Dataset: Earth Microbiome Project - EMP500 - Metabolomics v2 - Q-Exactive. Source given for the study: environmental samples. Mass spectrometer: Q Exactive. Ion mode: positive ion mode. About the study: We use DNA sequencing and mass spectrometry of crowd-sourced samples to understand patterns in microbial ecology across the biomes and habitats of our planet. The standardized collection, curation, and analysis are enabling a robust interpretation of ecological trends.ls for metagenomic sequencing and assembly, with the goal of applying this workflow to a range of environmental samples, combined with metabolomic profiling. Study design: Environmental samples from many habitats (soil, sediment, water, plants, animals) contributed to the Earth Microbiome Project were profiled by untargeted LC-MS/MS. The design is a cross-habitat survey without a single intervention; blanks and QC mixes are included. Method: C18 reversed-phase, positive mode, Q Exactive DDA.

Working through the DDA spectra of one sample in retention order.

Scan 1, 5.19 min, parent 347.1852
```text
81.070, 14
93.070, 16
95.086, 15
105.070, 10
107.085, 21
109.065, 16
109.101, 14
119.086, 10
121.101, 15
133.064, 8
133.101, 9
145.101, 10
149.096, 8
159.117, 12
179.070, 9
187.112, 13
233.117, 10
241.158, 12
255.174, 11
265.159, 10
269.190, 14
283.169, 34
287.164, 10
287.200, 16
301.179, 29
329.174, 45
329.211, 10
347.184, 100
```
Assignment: The ion is C20H27O5+. Estimated probability 1.00.
Peak formulas, by exact mass: 81.070 C6H9+; 93.070 C7H9+; 95.086 C7H11+; 105.070 C8H9+; 107.085 C8H11+; 109.065 C7H9O+; 109.101 C8H13+; 119.086 C9H11+; 133.064 C9H9O+; 149.096 C10H13O+; 179.070 C10H11O3+; 187.112 C13H15O+; 233.117 C14H17O3+; 241.158 C17H21O+; 255.174 C18H23O+; 265.159 C19H21O+; 269.190 C19H25O+; 283.169 C19H23O2+; 287.164 C18H23O3+; 301.179 C19H25O3+; 329.174 C20H25O4+; 347.184 precursor

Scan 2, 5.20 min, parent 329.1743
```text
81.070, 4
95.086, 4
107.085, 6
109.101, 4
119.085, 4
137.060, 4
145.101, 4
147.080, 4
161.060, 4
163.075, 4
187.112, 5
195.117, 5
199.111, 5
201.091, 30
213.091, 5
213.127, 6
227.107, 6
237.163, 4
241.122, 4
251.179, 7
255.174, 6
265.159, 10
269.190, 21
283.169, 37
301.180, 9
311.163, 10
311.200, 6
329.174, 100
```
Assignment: The ion is C20H25O4+. Estimated probability 1.00.
Peak formulas, by exact mass: 81.070 C6H9+; 95.086 C7H11+; 107.085 C8H11+; 109.101 C8H13+; 119.085 C9H11+; 137.060 C8H9O2+; 147.080 C10H11O+; 161.060 C10H9O2+; 163.075 C10H11O2+; 187.112 C13H15O+; 195.117 C15H15+; 199.111 C14H15O+; 201.091 C13H13O2+; 213.091 C14H13O2+; 213.127 C15H17O+; 227.107 C15H15O2+; 237.163 C18H21+; 241.122 C16H17O2+; 251.179 C19H23+; 255.174 C18H23O+; 265.159 C19H21O+; 283.169 C19H23O2+; 301.180 C19H25O3+; 311.163 C20H23O3+; 329.174 precursor

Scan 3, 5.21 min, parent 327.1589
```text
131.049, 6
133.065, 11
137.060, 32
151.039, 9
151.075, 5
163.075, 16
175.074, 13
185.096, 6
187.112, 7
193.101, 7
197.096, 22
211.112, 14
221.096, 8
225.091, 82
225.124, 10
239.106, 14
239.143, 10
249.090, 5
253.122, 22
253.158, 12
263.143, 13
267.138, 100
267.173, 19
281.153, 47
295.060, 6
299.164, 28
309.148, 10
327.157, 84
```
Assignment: The ion is C20H23O4+. Estimated probability 0.99.
Peak formulas, by exact mass: 131.049 C9H7O+; 133.065 C9H9O+; 137.060 C8H9O2+; 151.039 C8H7O3+; 151.075 C9H11O2+; 163.075 C10H11O2+; 175.074 C11H11O2+; 185.096 C13H13O+; 187.112 C13H15O+; 193.101 C15H13+; 197.096 C14H13O+; 211.112 C15H15O+; 221.096 C16H13O+; 225.091 C15H13O2+; 239.106 C16H15O2+; 239.143 C17H19O+; 249.090 C17H13O2+; 253.122 C17H17O2+; 253.158 C18H21O+; 263.143 C19H19O+; 267.138 C18H19O2+; 281.153 C19H21O2+; 299.164 C19H23O3+; 309.148 C20H21O3+; 327.157 precursor

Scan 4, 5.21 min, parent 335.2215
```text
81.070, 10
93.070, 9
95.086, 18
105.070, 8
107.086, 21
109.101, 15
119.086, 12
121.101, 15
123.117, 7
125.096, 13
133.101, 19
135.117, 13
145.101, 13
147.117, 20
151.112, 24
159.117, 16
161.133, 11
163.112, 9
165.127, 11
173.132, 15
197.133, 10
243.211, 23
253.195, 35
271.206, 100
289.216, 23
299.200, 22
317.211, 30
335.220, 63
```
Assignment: Ion C20H31O4+, likely [M+H]+ of C20H30O4; structure open. Estimated probability 0.87.
Peak formulas, by exact mass: 81.070 C6H9+; 93.070 C7H9+; 95.086 C7H11+; 105.070 C8H9+; 107.086 C8H11+; 109.101 C8H13+; 119.086 C9H11+; 123.117 C9H15+; 125.096 C8H13O+; 135.117 C10H15+; 151.112 C10H15O+; 161.133 C12H17+; 163.112 C11H15O+; 165.127 C11H17O+; 173.132 C13H17+; 243.211 C18H27+; 253.195 C19H25+; 271.206 C19H27O+; 289.216 C19H29O2+; 299.200 C20H27O2+; 317.211 C20H29O3+; 335.220 precursor
Chance of each structure for C20H30O4 [M+H]+: 10% C=CC1(C)CC(O)C2(CCC3C(C)(C(=O)O)CCCC3(C)C2=O)C1; 5% 8alpha-8-Hydroxy-12-oxo-13-abieten-18-oic acid, CC(C)C1=CC2(O)CCC3C(C)(C(=O)O)CCCC3(C)C2CC1=O; 4% CC1C(=O)C23CCC4C(C)(C(=O)O)CCCC4(C)C2(O)CCC1C3; 81% none of these

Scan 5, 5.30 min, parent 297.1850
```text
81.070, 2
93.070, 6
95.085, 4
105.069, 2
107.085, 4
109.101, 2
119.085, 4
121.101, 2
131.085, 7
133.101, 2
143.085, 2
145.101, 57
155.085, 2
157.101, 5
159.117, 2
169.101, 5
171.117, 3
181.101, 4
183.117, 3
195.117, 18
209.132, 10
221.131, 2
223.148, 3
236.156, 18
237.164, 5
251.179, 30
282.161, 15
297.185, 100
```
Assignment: The ion is C20H25O2+. Estimated probability 1.00.
Peak formulas, by exact mass: 93.070 C7H9+; 95.085 C7H11+; 107.085 C8H11+; 119.085 C9H11+; 143.085 C11H11+; 157.101 C12H13+; 169.101 C13H13+; 171.117 C13H15+; 181.101 C14H13+; 183.117 C14H15+; 195.117 C15H15+; 209.132 C16H17+; 223.148 C17H19+; 236.156 C18H20+•; 237.164 C18H21+; 251.179 C19H23+; 282.161 C19H22O2+•; 297.185 precursor

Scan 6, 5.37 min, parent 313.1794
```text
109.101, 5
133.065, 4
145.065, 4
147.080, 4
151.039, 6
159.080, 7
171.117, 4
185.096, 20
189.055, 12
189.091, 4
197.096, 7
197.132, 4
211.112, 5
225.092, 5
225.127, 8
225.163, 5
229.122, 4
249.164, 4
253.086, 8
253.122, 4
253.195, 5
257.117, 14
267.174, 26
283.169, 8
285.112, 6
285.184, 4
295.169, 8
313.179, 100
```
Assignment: The ion is C20H25O3+. Estimated probability 0.99.
Peak formulas, by exact mass: 109.101 C8H13+; 133.065 C9H9O+; 145.065 C10H9O+; 147.080 C10H11O+; 151.039 C8H7O3+; 159.080 C11H11O+; 171.117 C13H15+; 185.096 C13H13O+; 189.055 C11H9O3+; 189.091 C12H13O2+; 197.096 C14H13O+; 197.132 C15H17+; 211.112 C15H15O+; 225.127 C16H17O+; 225.163 C17H21+; 229.122 C15H17O2+; 249.164 C19H21+; 253.122 C17H17O2+; 257.117 C16H17O3+; 267.174 C19H23O+; 283.169 C19H23O2+; 285.184 C19H25O2+; 295.169 C20H23O2+; 313.179 precursor

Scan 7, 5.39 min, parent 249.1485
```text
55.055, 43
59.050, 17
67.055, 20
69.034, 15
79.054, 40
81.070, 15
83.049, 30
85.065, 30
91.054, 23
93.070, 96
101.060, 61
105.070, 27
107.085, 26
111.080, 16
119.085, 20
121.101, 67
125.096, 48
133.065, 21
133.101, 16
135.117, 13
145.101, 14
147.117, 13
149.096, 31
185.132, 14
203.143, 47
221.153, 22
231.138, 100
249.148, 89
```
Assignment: The ion is C15H21O3+. Estimated probability 1.00.
Peak formulas, by exact mass: 55.055 C4H7+; 59.050 C3H7O+; 67.055 C5H7+; 69.034 C4H5O+; 79.054 C6H7+; 81.070 C6H9+; 83.049 C5H7O+; 85.065 C5H9O+; 91.054 C7H7+; 93.070 C7H9+; 101.060 C5H9O2+; 105.070 C8H9+; 107.085 C8H11+; 111.080 C7H11O+; 119.085 C9H11+; 125.096 C8H13O+; 133.065 C9H9O+; 135.117 C10H15+; 149.096 C10H13O+; 185.132 C14H17+; 203.143 C14H19O+; 221.153 C14H21O2+; 231.138 C15H19O2+; 249.148 precursor

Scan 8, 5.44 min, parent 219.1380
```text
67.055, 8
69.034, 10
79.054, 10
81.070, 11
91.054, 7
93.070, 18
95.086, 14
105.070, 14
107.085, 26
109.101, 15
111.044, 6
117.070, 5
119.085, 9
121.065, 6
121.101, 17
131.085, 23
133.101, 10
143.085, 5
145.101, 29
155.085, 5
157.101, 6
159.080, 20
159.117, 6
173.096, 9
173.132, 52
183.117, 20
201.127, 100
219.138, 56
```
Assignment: The ion is C14H19O2+. Estimated probability 1.00.
Peak formulas, by exact mass: 67.055 C5H7+; 69.034 C4H5O+; 79.054 C6H7+; 81.070 C6H9+; 91.054 C7H7+; 93.070 C7H9+; 95.086 C7H11+; 105.070 C8H9+; 107.085 C8H11+; 109.101 C8H13+; 111.044 C6H7O2+; 117.070 C9H9+; 119.085 C9H11+; 121.065 C8H9O+; 143.085 C11H11+; 155.085 C12H11+; 157.101 C12H13+; 159.080 C11H11O+; 173.096 C12H13O+; 173.132 C13H17+; 183.117 C14H15+; 201.127 C14H17O+; 219.138 precursor

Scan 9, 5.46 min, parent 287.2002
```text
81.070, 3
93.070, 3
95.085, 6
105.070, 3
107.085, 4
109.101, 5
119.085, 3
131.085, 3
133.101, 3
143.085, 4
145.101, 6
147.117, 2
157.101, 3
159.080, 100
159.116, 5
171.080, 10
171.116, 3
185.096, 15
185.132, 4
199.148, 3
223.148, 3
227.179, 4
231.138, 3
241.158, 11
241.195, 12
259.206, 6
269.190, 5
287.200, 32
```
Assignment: The ion is C19H27O2+. Estimated probability 1.00.
Peak formulas, by exact mass: 95.085 C7H11+; 107.085 C8H11+; 109.101 C8H13+; 159.080 C11H11O+; 171.080 C12H11O+; 185.096 C13H13O+; 185.132 C14H17+; 241.158 C17H21O+; 241.195 C18H25+; 259.206 C18H27O+; 269.190 C19H25O+; 287.200 precursor

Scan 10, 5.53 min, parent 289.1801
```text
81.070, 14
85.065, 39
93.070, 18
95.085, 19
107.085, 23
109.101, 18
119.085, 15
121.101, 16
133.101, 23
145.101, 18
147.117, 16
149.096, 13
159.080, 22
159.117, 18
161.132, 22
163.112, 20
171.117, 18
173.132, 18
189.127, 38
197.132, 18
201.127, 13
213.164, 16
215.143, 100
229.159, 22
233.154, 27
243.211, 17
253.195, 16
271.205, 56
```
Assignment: The ion is C18H25O3+. Estimated probability 0.99.
Peak formulas, by exact mass: 81.070 C6H9+; 85.065 C5H9O+; 93.070 C7H9+; 95.085 C7H11+; 107.085 C8H11+; 109.101 C8H13+; 119.085 C9H11+; 149.096 C10H13O+; 159.080 C11H11O+; 161.132 C12H17+; 163.112 C11H15O+; 171.117 C13H15+; 173.132 C13H17+; 189.127 C13H17O+; 197.132 C15H17+; 201.127 C14H17O+; 213.164 C16H21+; 215.143 C15H19O+; 229.159 C16H21O+; 233.154 C15H21O2+

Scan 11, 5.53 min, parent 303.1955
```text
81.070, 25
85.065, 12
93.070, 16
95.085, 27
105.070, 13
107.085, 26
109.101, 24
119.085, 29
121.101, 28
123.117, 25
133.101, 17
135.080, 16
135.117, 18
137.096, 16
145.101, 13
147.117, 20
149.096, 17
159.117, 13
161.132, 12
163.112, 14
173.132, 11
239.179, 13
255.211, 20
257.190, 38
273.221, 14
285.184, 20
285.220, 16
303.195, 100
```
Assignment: Ion C19H27O3+, likely [M+H]+ of C19H26O3; structure open. Estimated probability 0.76.
Peak formulas, by exact mass: 81.070 C6H9+; 85.065 C5H9O+; 93.070 C7H9+; 95.085 C7H11+; 105.070 C8H9+; 107.085 C8H11+; 109.101 C8H13+; 119.085 C9H11+; 123.117 C9H15+; 135.080 C9H11O+; 135.117 C10H15+; 137.096 C9H13O+; 149.096 C10H13O+; 161.132 C12H17+; 163.112 C11H15O+; 173.132 C13H17+; 239.179 C18H23+; 257.190 C18H25O+; 285.184 C19H25O2+; 303.195 precursor
Chance of each structure for C19H26O3 [M+H]+: 13% CC1(C(=O)O)CCCC2(C)C3=CCC4CC3(CCC12)CC4=O; 10% CC12CCCC3(COC1=O)C1CCC4CC1(CCC23)CC4=O; 5% CC12CCCC3(OC1=O)C2CCC12CC(=O)C(CCC13C)C2; 72% none of these

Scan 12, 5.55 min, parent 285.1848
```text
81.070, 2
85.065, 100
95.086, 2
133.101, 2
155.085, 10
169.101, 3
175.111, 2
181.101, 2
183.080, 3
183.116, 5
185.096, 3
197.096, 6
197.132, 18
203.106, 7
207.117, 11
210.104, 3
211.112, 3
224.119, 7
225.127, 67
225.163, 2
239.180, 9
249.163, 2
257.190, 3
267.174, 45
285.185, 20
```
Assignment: The ion is C19H25O2+. Estimated probability 1.00.
Peak formulas, by exact mass: 85.065 C5H9O+; 155.085 C12H11+; 183.116 C14H15+; 197.096 C14H13O+; 197.132 C15H17+; 203.106 C13H15O2+; 207.117 C16H15+; 225.127 C16H17O+; 239.180 C18H23+; 267.174 C19H23O+; 285.185 precursor

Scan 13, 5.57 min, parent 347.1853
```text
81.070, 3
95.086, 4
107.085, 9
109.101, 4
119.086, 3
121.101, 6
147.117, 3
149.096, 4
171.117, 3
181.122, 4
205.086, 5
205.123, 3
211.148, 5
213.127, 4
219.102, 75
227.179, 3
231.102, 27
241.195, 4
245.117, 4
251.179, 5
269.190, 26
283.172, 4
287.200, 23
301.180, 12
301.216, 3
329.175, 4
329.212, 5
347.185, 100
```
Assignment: The ion is C20H27O5+. Estimated probability 1.00.
Peak formulas, by exact mass: 81.070 C6H9+; 95.086 C7H11+; 107.085 C8H11+; 109.101 C8H13+; 119.086 C9H11+; 149.096 C10H13O+; 171.117 C13H15+; 181.122 C11H17O2+; 205.086 C12H13O3+; 205.123 C13H17O2+; 211.148 C16H19+; 213.127 C15H17O+; 219.102 C13H15O3+; 227.179 C17H23+; 231.102 C14H15O3+; 241.195 C18H25+; 245.117 C15H17O3+; 251.179 C19H23+; 269.190 C19H25O+; 301.180 C19H25O3+; 329.175 C20H25O4+; 347.185 precursor

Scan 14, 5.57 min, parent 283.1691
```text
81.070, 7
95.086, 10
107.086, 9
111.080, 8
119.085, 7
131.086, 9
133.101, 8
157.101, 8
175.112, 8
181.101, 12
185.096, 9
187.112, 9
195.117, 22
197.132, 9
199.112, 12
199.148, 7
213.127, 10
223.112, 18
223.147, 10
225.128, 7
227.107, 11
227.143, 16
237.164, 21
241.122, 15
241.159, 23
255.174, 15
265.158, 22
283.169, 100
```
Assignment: The ion is C19H23O2+. Estimated probability 1.00.
Peak formulas, by exact mass: 81.070 C6H9+; 95.086 C7H11+; 107.086 C8H11+; 111.080 C7H11O+; 119.085 C9H11+; 157.101 C12H13+; 175.112 C12H15O+; 181.101 C14H13+; 185.096 C13H13O+; 187.112 C13H15O+; 195.117 C15H15+; 197.132 C15H17+; 199.112 C14H15O+; 199.148 C15H19+; 213.127 C15H17O+; 223.112 C16H15O+; 223.147 C17H19+; 225.128 C16H17O+; 227.107 C15H15O2+; 227.143 C16H19O+; 237.164 C18H21+; 241.122 C16H17O2+; 241.159 C17H21O+; 255.174 C18H23O+; 265.158 C19H21O+; 283.169 precursor

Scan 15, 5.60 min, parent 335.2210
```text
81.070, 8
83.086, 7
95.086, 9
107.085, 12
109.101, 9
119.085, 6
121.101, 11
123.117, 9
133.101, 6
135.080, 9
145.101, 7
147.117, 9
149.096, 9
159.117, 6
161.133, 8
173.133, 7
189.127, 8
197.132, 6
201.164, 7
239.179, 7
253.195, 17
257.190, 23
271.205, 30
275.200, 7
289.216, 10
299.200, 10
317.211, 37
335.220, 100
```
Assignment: Ion C20H31O4+, likely [M+H]+ of C20H30O4; structure open. Estimated probability 0.94.
Peak formulas, by exact mass: 81.070 C6H9+; 83.086 C6H11+; 95.086 C7H11+; 107.085 C8H11+; 109.101 C8H13+; 119.085 C9H11+; 123.117 C9H15+; 135.080 C9H11O+; 149.096 C10H13O+; 161.133 C12H17+; 173.133 C13H17+; 189.127 C13H17O+; 201.164 C15H21+; 239.179 C18H23+; 253.195 C19H25+; 257.190 C18H25O+; 271.205 C19H27O+; 275.200 C18H27O2+; 289.216 C19H29O2+; 299.200 C20H27O2+; 317.211 C20H29O3+; 335.220 precursor
Chance of each structure for C20H30O4 [M+H]+: 9% C=CC1(C)CC(O)C2(CCC3C(C)(C(=O)O)CCCC3(C)C2=O)C1; 7% 8alpha-8-Hydroxy-12-oxo-13-abieten-18-oic acid, CC(C)C1=CC2(O)CCC3C(C)(C(=O)O)CCCC3(C)C2CC1=O; 84% none of these

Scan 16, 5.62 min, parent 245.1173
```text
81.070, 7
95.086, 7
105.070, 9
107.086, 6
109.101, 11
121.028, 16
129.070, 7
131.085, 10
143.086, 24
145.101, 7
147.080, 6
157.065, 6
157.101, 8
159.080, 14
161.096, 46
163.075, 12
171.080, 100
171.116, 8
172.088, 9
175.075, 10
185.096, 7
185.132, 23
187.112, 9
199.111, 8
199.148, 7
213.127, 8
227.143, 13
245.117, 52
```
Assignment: The ion is C15H17O3+. Estimated probability 1.00.
Peak formulas, by exact mass: 81.070 C6H9+; 95.086 C7H11+; 105.070 C8H9+; 107.086 C8H11+; 109.101 C8H13+; 121.028 C7H5O2+; 129.070 C10H9+; 143.086 C11H11+; 147.080 C10H11O+; 157.065 C11H9O+; 157.101 C12H13+; 159.080 C11H11O+; 161.096 C11H13O+; 163.075 C10H11O2+; 171.080 C12H11O+; 171.116 C13H15+; 175.075 C11H11O2+; 185.096 C13H13O+; 187.112 C13H15O+; 199.111 C14H15O+; 245.117 precursor

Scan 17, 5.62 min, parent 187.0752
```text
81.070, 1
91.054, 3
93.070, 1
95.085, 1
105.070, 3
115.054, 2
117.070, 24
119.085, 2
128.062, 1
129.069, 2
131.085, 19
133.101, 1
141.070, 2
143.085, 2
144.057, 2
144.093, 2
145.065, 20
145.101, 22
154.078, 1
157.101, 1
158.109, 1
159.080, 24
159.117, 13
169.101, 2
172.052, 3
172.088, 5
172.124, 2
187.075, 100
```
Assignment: The ion is C12H11O2+. Estimated probability 1.00.
Peak formulas, by exact mass: 91.054 C7H7+; 105.070 C8H9+; 115.054 C9H7+; 117.070 C9H9+; 129.069 C10H9+; 141.070 C11H9+; 143.085 C11H11+; 145.065 C10H9O+; 159.080 C11H11O+; 172.052 C11H8O2+•; 187.075 precursor

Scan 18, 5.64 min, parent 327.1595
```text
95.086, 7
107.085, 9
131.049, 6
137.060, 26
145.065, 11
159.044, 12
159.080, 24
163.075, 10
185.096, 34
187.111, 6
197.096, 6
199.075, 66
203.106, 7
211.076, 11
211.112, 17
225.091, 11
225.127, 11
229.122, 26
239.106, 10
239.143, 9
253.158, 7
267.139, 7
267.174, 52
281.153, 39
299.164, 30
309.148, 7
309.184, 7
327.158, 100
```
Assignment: The ion is C20H23O4+. Estimated probability 0.99.
Peak formulas, by exact mass: 95.086 C7H11+; 107.085 C8H11+; 131.049 C9H7O+; 137.060 C8H9O2+; 145.065 C10H9O+; 159.044 C10H7O2+; 159.080 C11H11O+; 163.075 C10H11O2+; 185.096 C13H13O+; 187.111 C13H15O+; 197.096 C14H13O+; 199.075 C13H11O2+; 203.106 C13H15O2+; 211.076 C14H11O2+; 211.112 C15H15O+; 225.091 C15H13O2+; 225.127 C16H17O+; 229.122 C15H17O2+; 239.106 C16H15O2+; 239.143 C17H19O+; 267.139 C18H19O2+; 281.153 C19H21O2+; 299.164 C19H23O3+; 309.148 C20H21O3+; 327.158 precursor

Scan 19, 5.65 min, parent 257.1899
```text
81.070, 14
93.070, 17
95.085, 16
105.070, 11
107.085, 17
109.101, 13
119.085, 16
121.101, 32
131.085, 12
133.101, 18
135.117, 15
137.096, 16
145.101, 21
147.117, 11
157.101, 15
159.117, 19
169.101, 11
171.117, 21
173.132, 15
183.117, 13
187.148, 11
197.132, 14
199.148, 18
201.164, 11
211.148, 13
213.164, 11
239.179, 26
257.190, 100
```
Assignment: The ion is C18H25O+. Estimated probability 1.00.
Peak formulas, by exact mass: 81.070 C6H9+; 93.070 C7H9+; 95.085 C7H11+; 105.070 C8H9+; 107.085 C8H11+; 109.101 C8H13+; 119.085 C9H11+; 135.117 C10H15+; 137.096 C9H13O+; 157.101 C12H13+; 169.101 C13H13+; 171.117 C13H15+; 173.132 C13H17+; 183.117 C14H15+; 187.148 C14H19+; 197.132 C15H17+; 199.148 C15H19+; 201.164 C15H21+; 211.148 C16H19+; 213.164 C16H21+; 239.179 C18H23+; 257.190 precursor

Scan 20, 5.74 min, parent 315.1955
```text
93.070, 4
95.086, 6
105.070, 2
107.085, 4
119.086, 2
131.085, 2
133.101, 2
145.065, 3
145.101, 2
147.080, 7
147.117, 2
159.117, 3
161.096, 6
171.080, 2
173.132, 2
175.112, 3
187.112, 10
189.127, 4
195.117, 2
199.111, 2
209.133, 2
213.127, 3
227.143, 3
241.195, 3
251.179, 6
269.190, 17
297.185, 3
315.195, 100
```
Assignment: Level 3: related to the [M+H-H2O]+ ion of 7-hydroxy-1,4a-dimethyl-9-oxo-7-propan-2-yl-2,3,4,4b,5,6,10,10a-octahydrophenanthrene-1-carboxylic acid, CC(C)C1(O)C=C2C(=O)CC3C(C)(C(=O)O)CCCC3(C)C2CC1, with -H2 (-2.0157 Da). Ion formula C20H27O3+. Treat the relationship as a lead only.
Peak formulas, by exact mass: 93.070 C7H9+; 95.086 C7H11+; 105.070 C8H9+; 107.085 C8H11+; 119.086 C9H11+; 145.065 C10H9O+; 147.080 C10H11O+; 161.096 C11H13O+; 173.132 C13H17+; 175.112 C12H15O+; 187.112 C13H15O+; 189.127 C13H17O+; 195.117 C15H15+; 199.111 C14H15O+; 209.133 C16H17+; 213.127 C15H17O+; 227.143 C16H19O+; 241.195 C18H25+; 251.179 C19H23+; 269.190 C19H25O+; 297.185 C20H25O2+; 315.195 precursor

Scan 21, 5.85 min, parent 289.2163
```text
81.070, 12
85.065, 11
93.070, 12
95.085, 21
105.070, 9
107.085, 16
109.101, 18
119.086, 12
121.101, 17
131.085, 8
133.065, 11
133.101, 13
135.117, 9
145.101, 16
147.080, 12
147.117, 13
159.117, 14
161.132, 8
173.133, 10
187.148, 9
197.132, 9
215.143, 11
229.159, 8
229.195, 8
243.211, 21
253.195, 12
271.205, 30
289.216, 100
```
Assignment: The ion is C19H29O2+. Estimated probability 1.00.
Peak formulas, by exact mass: 81.070 C6H9+; 85.065 C5H9O+; 93.070 C7H9+; 95.085 C7H11+; 105.070 C8H9+; 107.085 C8H11+; 109.101 C8H13+; 119.086 C9H11+; 133.065 C9H9O+; 135.117 C10H15+; 147.080 C10H11O+; 161.132 C12H17+; 173.133 C13H17+; 187.148 C14H19+; 215.143 C15H19O+; 229.159 C16H21O+; 229.195 C17H25+; 243.211 C18H27+; 253.195 C19H25+; 271.205 C19H27O+; 289.216 precursor

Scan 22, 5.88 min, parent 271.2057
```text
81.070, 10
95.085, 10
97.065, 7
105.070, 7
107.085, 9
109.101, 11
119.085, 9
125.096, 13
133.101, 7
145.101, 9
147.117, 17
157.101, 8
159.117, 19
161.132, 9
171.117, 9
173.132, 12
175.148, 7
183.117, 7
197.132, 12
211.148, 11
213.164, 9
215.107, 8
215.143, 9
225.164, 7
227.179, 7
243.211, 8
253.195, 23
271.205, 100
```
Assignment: The ion is C19H27O+. Likely class: Steroids and steroid derivatives. Estimated probability 1.00.
Peak formulas, by exact mass: 81.070 C6H9+; 95.085 C7H11+; 97.065 C6H9O+; 105.070 C8H9+; 107.085 C8H11+; 109.101 C8H13+; 119.085 C9H11+; 125.096 C8H13O+; 157.101 C12H13+; 161.132 C12H17+; 171.117 C13H15+; 173.132 C13H17+; 175.148 C13H19+; 183.117 C14H15+; 197.132 C15H17+; 211.148 C16H19+; 213.164 C16H21+; 215.143 C15H19O+; 225.164 C17H21+; 227.179 C17H23+; 243.211 C18H27+; 253.195 C19H25+; 271.205 precursor
